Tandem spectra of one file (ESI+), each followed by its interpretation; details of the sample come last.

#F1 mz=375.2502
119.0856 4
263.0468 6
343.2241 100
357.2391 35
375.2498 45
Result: Likely formula C21H36O4 ([M+Na]+, ion C21H36NaO4+). Confidence 0.96. It comes off at 443 s.
Annotated peaks: 375.2498 C21H36NaO4+ precursor; 357.2391 C21H34NaO3+ (loss of H2O); 343.2241 C20H32NaO3+ (loss of CH4O)

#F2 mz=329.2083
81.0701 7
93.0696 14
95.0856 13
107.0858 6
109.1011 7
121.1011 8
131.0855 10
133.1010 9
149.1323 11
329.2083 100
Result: Composition C19H30NaO3+; not identified further. Another ion of the same compound would help confirm this. Confidence 0.97. It comes off at 433 s.
Annotated peaks: 329.2083 C19H30NaO3+ precursor; 149.1323 C11H17+ (loss of C8H13NaO3); 133.1010 C10H13+ (loss of C9H17NaO3); 131.0855 C10H11+ (loss of C9H19NaO3); 121.1011 C9H13+; 109.1011 C8H13+; 107.0858 C8H11+; 95.0856 C7H11+; 93.0696 C7H9+; 81.0701 C6H9+

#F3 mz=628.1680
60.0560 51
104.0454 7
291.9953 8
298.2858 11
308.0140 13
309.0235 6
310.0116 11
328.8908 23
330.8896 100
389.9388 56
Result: Unassigned. It comes off at 493 s.

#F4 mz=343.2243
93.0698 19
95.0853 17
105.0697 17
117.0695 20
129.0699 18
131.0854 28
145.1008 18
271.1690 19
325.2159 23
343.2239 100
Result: Composition C20H32NaO3+; not identified further. Another ion of the same compound would help confirm this. Confidence 0.94. It comes off at 393 s.
Annotated peaks: 343.2239 C20H32NaO3+ precursor; 145.1008 C11H13+ (loss of C9H19NaO3); 131.0854 C10H11+; 129.0699 C10H9+; 117.0695 C9H9+; 105.0697 C8H9+; 95.0853 C7H11+; 93.0698 C7H9+

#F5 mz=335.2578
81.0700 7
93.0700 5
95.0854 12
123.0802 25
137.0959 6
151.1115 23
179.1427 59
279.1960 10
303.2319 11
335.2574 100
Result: Level 3: related to FA 18:4 ethyl ester, with +CH2O (+30.0106 Da). That gives C21H34O3 ([M+H]+). The scaffold is a hypothesis. It comes off at 503 s.
Annotated peaks: 335.2574 C21H35O3+ precursor; 179.1427 C12H19O+ (loss of C9H16O2); 151.1115 C10H15O+ (loss of C11H20O2); 137.0959 C9H13O+ (loss of C12H22O2); 123.0802 C8H11O+; 95.0854 C7H11+; 93.0700 C7H9+; 81.0700 C6H9+

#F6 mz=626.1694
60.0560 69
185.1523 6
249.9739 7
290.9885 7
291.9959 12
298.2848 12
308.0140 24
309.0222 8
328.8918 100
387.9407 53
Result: Not annotated. It comes off at 493 s.

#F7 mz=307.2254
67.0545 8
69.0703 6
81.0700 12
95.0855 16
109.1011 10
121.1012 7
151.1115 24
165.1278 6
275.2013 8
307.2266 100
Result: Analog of FA 18:4 ethyl ester; mass difference +1.9793, +O -CH2. That gives C19H30O3 ([M+H]+). The link is tentative. It comes off at 408 s.
Annotated peaks: 307.2266 C19H31O3+ precursor; 165.1278 C11H17O+ (loss of C8H14O2); 151.1115 C10H15O+ (loss of C9H16O2); 121.1012 C9H13+ (loss of C10H18O3); 109.1011 C8H13+ (loss of C11H18O3); 95.0855 C7H11+; 81.0700 C6H9+; 69.0703 C5H9+; 67.0545 C5H7+

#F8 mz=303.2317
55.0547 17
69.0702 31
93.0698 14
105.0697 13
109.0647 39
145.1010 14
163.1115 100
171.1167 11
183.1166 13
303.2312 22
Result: Composition C20H31O2+; not identified further. Confidence 1.00. It comes off at 402 s.
Annotated peaks: 303.2312 C20H31O2+ precursor; 171.1167 C13H15+ (loss of C7H16O2); 163.1115 C11H15O+ (loss of C9H16O); 145.1010 C11H13+ (loss of C9H18O2); 109.0647 C7H9O+ (loss of C13H22O); 105.0697 C8H9+ (loss of C12H22O2); 93.0698 C7H9+; 69.0702 C5H9+; 55.0547 C4H7+

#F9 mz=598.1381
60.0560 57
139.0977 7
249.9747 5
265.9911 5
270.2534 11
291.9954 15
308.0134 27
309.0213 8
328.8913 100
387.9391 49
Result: No confident match or formula. It comes off at 449 s.

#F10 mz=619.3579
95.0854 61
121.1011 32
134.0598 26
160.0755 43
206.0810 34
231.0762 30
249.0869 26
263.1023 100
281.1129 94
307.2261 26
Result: Composition C33H51N2O9+; not identified further. Class: Azoles. Confidence 0.99. It comes off at 431 s.
Annotated peaks: 307.2261 C19H31O3+; 281.1129 C13H17N2O5+; 263.1023 C13H15N2O4+; 249.0869 C12H13N2O4+; 231.0762 C12H11N2O3+; 206.0810 C11H12NO3+; 160.0755 C10H10NO+; 134.0598 C8H8NO+; 121.1011 C9H13+; 95.0854 C7H11+

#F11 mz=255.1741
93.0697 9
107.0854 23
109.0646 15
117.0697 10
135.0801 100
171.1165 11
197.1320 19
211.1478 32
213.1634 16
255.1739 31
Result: Composition C18H23O+; not identified further. Confidence 0.99. It comes off at 415 s.
Annotated peaks: 255.1739 C18H23O+ precursor; 213.1634 C16H21+ (loss of C2H2O); 211.1478 C16H19+ (loss of C2H4O); 197.1320 C15H17+ (loss of C3H6O); 171.1165 C13H15+ (loss of C5H8O); 135.0801 C9H11O+ (loss of C9H12); 117.0697 C9H9+ (loss of C9H14O); 109.0646 C7H9O+ (loss of C11H14); 107.0854 C8H11+ (loss of C10H12O); 93.0697 C7H9+ (loss of C11H14O)

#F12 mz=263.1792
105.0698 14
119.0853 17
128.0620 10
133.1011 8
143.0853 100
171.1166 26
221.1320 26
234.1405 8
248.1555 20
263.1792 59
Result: Composition C20H23+; not identified further. Confidence 0.99. It comes off at 445 s.
Annotated peaks: 263.1792 C20H23+ precursor; 248.1555 C19H20+•; 221.1320 C17H17+ (loss of C3H6); 171.1166 C13H15+ (loss of C7H8); 143.0853 C11H11+ (loss of C9H12); 133.1011 C10H13+ (loss of C10H10); 128.0620 C10H8+•; 119.0853 C9H11+ (loss of C11H12); 105.0698 C8H9+ (loss of C12H14)

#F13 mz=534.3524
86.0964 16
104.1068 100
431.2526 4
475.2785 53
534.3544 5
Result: Likely formula C25H54NO7P ([M+Na]+, ion C25H54NNaO7P+). Class: Glycerophospholipids. Confidence 0.99. It comes off at 373 s.
Annotated peaks: 534.3544 C25H54NNaO7P+ precursor; 475.2785 C22H45NaO7P+ (loss of C3H9N); 104.1068 C5H14NO+; 86.0964 C5H12N+
Structure candidates for C25H54NO7P [M+Na]+, most likely first: 1-O-(2-methoxyhexadecyl)-glycerol-3-phosphocholine, CCCCCCCCCCCCCCC(COCC(O)COP(=O)([O-])OCC[N+](C)(C)C)OC: 30%; CCCCCCCCCCCCCCCC(C)(O)OCC(O)COP(=O)([O-])OCC[N+](C)(C)C: 6%; CCCCCCCCCCCCCCC(O)COCC(COP(=O)([O-])OCC[N+](C)(C)C)OC: 6%; none of these: 58%

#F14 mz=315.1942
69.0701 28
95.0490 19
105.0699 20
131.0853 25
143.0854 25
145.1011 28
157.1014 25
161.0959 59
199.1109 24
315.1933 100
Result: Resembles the [M+H-H2O]+ spectrum of FA 20:5;O (m/z 301.2162); the precursor differs by +O -H2. That gives C20H27O3+. The scaffold is a hypothesis. It comes off at 376 s.
Annotated peaks: 315.1933 C20H27O3+ precursor; 199.1109 C14H15O+ (loss of C6H12O2); 161.0959 C11H13O+ (loss of C9H14O2); 157.1014 C12H13+ (loss of C8H14O3); 145.1011 C11H13+ (loss of C9H14O3); 143.0854 C11H11+ (loss of C9H16O3); 131.0853 C10H11+ (loss of C10H16O3); 105.0699 C8H9+; 95.0490 C6H7O+; 69.0701 C5H9+

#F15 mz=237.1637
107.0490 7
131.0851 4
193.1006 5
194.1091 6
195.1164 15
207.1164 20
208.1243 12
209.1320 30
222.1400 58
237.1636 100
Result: Composition C18H21+; not identified further. Confidence 1.00. It comes off at 415 s.
Annotated peaks: 237.1636 C18H21+ precursor; 222.1400 C17H18+•; 209.1320 C16H17+ (loss of C2H4); 208.1243 C16H16+•; 207.1164 C16H15+ (loss of C2H6); 195.1164 C15H15+ (loss of C3H6); 193.1006 C15H13+ (loss of C3H8); 131.0851 C10H11+ (loss of C8H10)

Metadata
Source given for the study: environmental samples
Instrument: Q Exactive
Preparation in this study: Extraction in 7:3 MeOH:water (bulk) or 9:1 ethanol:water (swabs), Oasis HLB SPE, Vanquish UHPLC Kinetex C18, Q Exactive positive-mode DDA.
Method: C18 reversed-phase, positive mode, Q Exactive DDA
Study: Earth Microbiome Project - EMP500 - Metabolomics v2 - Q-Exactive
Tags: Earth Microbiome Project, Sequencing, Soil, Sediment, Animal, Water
